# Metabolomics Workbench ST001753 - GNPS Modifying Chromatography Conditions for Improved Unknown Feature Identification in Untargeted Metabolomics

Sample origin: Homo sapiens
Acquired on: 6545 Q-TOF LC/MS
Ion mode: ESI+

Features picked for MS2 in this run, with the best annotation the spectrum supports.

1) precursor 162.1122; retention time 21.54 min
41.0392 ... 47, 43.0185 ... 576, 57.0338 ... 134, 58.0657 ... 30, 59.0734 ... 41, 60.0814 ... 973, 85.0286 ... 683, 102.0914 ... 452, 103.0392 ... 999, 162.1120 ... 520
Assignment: Ion formula C7H16NO3+; adduct and structure open.

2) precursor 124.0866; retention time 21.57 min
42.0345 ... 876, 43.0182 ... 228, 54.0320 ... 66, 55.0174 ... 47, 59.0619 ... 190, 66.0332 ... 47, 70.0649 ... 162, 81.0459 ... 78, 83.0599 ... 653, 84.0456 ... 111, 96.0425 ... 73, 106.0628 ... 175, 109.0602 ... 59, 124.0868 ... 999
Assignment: Ion formula C6H10N3+; adduct and structure open.

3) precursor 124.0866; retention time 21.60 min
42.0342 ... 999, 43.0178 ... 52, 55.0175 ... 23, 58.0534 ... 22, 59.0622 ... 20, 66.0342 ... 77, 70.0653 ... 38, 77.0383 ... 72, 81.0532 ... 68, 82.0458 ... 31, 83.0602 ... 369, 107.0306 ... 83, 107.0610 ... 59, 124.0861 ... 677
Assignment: Ion formula C6H10N3+; adduct and structure open.

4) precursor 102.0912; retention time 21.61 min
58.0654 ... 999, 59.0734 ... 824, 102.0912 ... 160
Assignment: Ion formula C5H12NO+; adduct and structure open. Class: Organonitrogen compounds.

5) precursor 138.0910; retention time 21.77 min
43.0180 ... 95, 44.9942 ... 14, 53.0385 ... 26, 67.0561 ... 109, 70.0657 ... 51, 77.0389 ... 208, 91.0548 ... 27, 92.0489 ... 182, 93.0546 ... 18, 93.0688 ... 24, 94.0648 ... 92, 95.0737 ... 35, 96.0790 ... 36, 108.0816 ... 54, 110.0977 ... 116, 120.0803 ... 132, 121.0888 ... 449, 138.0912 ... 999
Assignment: C8H12NO+; most likely C8H11NO as [M+H]+. No structure assigned.
Ranked candidates: 2,4,6-Trimethylpyridine 1-oxide, Cc1cc(C)[n+]([O-])c(C)c1 as [M+H]+ (25%); 1-hydroxy-2,4,5-trimethylpyridin-1-ium, Cc1cc(C)[n+](O)cc1C as [M]+ (13%); 1-hydroxy-2,3,6-trimethylpyridin-1-ium, Cc1ccc(C)[n+](O)c1C as [M]+ (9%); 1-hydroxy-2,3,4-trimethylpyridin-1-ium, Cc1cc[n+](O)c(C)c1C as [M]+ (7%); 2,3,5-trimethyl-1-oxidopyridin-1-ium, Cc1cc(C)c(C)[n+]([O-])c1 as [M+H]+ (4%); something else (42%)

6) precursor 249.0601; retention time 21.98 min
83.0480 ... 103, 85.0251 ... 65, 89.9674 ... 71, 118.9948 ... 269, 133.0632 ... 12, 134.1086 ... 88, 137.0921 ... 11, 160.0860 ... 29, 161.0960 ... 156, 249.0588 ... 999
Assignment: No annotation.

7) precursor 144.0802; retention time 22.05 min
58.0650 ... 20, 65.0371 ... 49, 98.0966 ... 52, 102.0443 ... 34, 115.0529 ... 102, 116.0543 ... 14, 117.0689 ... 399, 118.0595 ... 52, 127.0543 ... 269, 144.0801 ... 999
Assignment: Ion formula C10H10N+; adduct and structure open. Possibly formed in the source.

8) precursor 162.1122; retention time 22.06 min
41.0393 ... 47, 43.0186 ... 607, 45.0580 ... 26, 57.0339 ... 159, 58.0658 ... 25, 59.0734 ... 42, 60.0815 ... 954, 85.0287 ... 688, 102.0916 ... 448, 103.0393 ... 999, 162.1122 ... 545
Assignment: Ion formula C7H16NO3+; adduct and structure open.

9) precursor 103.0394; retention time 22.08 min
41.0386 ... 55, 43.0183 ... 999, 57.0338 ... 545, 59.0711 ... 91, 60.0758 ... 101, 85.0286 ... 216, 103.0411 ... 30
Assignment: Ion formula C4H7O3+; adduct and structure open. Possibly formed in the source.

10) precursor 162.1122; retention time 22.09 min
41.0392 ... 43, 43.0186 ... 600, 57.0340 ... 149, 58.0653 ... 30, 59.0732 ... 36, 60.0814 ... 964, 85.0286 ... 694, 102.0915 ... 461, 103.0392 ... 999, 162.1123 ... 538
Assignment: Ion formula C7H16NO3+; adduct and structure open.

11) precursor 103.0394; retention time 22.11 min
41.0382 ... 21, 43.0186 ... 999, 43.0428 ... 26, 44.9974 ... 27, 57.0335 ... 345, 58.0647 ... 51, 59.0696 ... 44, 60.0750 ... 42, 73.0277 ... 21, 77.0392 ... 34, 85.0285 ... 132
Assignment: Ion formula C4H7O3+; adduct and structure open. Possibly formed in the source. May be an in-source fragment of 8.

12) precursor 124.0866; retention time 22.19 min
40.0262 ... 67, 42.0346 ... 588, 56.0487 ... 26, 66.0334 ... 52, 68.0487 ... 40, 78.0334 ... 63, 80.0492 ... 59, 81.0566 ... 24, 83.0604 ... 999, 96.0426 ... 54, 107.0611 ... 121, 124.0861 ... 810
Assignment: Ion formula C6H10N3+; adduct and structure open.

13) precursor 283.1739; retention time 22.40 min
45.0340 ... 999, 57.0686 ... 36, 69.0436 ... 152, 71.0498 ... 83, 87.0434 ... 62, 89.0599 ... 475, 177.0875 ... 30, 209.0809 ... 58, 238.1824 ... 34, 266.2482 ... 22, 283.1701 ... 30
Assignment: [M+H]+ of C12H26O7: Hexaethylene glycol, OCCOCCOCCOCCOCCOCCO. Class: Organooxygen compounds.
Ranked candidates for C12H26O7 [M+H]+: Hexaethylene glycol, OCCOCCOCCOCCOCCOCCO (93%); something else (7%)

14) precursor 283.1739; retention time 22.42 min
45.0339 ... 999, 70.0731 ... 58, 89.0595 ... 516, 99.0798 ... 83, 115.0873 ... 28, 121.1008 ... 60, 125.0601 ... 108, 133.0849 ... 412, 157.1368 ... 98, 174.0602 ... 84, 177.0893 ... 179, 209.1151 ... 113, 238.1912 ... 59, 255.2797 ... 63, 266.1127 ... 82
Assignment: [M+H]+ of C12H26O7: Hexaethylene glycol, OCCOCCOCCOCCOCCOCCO.
Ranked candidates for C12H26O7 [M+H]+: Hexaethylene glycol, OCCOCCOCCOCCOCCOCCO (92%); something else (8%)

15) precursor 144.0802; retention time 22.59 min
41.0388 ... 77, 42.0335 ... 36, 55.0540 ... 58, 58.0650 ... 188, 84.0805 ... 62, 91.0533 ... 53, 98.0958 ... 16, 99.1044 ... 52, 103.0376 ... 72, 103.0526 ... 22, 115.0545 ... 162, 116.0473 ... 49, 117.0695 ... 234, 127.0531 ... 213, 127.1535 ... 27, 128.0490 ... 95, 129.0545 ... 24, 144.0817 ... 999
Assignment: Ion formula C10H10N+; adduct and structure open.

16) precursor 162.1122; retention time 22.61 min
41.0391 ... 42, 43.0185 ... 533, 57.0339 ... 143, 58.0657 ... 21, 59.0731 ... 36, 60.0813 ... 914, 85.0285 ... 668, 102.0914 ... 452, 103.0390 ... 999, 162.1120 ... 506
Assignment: Ion formula C7H16NO3+; adduct and structure open.

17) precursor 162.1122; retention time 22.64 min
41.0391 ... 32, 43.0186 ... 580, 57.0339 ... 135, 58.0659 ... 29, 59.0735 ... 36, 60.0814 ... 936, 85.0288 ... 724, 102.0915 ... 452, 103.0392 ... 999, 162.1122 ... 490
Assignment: Ion formula C7H16NO3+; adduct and structure open.

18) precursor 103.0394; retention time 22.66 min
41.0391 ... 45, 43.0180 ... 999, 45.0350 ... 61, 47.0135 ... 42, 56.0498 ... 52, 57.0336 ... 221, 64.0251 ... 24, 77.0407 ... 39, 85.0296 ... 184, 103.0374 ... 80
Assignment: Ion formula C4H7O3+; adduct and structure open. Possibly formed in the source.

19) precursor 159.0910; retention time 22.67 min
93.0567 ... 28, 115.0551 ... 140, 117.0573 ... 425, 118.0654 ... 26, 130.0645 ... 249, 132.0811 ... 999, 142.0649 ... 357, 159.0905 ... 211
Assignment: C10H11N2+; most likely C10H10N2 as [M+H]+. No structure assigned.

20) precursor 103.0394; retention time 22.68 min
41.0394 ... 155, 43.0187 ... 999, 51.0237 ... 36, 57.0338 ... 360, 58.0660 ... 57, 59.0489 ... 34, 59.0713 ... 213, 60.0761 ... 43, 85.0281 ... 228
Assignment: Ion formula C4H7O3+; adduct and structure open.

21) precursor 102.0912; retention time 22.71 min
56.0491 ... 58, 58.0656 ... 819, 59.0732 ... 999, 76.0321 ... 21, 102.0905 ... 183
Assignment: Ion formula C5H12NO+; adduct and structure open.

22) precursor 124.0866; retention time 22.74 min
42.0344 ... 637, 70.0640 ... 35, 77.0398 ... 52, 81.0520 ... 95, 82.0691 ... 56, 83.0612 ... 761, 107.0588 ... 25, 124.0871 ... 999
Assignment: Ion formula C6H10N3+; adduct and structure open.

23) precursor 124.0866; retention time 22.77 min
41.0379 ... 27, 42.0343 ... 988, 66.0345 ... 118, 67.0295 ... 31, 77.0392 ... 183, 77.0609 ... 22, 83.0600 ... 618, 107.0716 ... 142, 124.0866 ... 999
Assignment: Ion formula C6H10N3+; adduct and structure open.

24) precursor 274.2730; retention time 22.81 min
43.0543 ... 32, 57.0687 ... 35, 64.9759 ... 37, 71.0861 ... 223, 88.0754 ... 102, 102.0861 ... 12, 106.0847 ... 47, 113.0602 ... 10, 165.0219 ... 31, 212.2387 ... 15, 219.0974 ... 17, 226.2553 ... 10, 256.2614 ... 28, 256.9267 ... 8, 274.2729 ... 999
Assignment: C16H36NO2+; most likely C16H35NO2 as [M+H]+. No structure assigned.
Ranked candidates: Lauryldiethanolamine, CCCCCCCCCCCCN(CCO)CCO as [M+H]+ (39%); Palmitic acid, CCCCCCCCCCCCCCCC(=O)O as [M+NH4]+ (8%); something else (53%)

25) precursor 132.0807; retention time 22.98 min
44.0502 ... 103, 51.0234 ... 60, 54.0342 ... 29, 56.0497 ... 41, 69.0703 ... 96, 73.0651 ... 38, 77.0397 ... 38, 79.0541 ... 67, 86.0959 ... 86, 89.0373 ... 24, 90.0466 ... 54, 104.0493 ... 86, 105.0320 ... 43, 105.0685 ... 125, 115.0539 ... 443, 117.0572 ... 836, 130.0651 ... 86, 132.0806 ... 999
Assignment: Ion formula C9H10N+; adduct and structure open. Class: Indoles and derivatives.

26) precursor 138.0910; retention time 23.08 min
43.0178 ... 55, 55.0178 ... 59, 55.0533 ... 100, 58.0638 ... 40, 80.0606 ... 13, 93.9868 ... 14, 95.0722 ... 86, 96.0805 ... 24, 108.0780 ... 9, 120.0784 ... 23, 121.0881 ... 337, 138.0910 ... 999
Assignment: C8H12NO+; most likely C8H11NO as [M+H]+. No structure assigned.
Ranked candidates: 2,4,6-Trimethylpyridine 1-oxide, Cc1cc(C)[n+]([O-])c(C)c1 as [M+H]+ (25%); 1-hydroxy-2,4,5-trimethylpyridin-1-ium, Cc1cc(C)[n+](O)cc1C as [M]+ (13%); 1-hydroxy-2,3,6-trimethylpyridin-1-ium, Cc1ccc(C)[n+](O)c1C as [M]+ (9%); 1-hydroxy-2,3,4-trimethylpyridin-1-ium, Cc1cc[n+](O)c(C)c1C as [M]+ (7%); 2,3,5-trimethyl-1-oxidopyridin-1-ium, Cc1cc(C)c(C)[n+]([O-])c1 as [M+H]+ (4%); something else (42%)

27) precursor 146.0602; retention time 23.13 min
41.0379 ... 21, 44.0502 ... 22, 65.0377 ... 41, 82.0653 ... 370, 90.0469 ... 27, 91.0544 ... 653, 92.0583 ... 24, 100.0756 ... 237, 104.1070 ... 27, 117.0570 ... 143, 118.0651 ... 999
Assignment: Ion formula C9H8NO+; adduct and structure open. Possibly formed in the source.

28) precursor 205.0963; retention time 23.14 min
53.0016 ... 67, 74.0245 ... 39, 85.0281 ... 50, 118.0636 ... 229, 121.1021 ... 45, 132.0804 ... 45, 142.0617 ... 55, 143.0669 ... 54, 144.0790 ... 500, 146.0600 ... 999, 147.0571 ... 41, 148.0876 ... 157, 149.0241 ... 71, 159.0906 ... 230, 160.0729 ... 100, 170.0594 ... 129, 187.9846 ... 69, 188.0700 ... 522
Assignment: C11H12N2O2, seen as [M+H]+. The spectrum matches Tryptophan, NC(Cc1c[nH]c2ccccc12)C(=O)O (MSI level 2).

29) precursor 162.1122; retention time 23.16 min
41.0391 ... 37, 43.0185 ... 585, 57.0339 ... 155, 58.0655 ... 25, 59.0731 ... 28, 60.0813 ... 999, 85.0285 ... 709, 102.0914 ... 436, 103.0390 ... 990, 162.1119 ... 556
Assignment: Ion formula C7H16NO3+; adduct and structure open.
